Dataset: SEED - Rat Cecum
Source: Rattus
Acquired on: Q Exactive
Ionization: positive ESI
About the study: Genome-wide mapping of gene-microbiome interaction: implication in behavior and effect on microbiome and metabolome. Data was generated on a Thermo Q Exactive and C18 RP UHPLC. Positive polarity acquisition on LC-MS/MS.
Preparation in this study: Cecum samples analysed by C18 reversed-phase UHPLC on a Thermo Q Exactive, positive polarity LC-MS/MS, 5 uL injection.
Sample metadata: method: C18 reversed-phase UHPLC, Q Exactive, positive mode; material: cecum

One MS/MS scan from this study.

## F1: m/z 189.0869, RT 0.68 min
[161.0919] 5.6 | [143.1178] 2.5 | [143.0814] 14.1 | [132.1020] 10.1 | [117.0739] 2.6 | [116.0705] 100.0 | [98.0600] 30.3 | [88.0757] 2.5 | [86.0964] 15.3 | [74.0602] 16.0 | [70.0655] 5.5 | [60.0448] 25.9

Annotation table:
F1 (189.0869): Ion formula C7H13N2O4+; adduct and structure open.
Peaks: 161.0919 = C6H13N2O3+ (loss of CO) | 143.0814 = C6H11N2O2+ (loss of CH2O2) | 116.0705 = C5H10NO2+ (loss of C2H3NO2) | 98.0600 = C5H8NO+ (loss of C2H5NO3) | 86.0964 = C5H12N+ (loss of C2HNO4) | 74.0602 = C3H8NO+ (loss of C4H5NO3) | 70.0655 = C4H8N+ (loss of C3H5NO4) | 60.0448 = C2H6NO+ (loss of C5H7NO3)
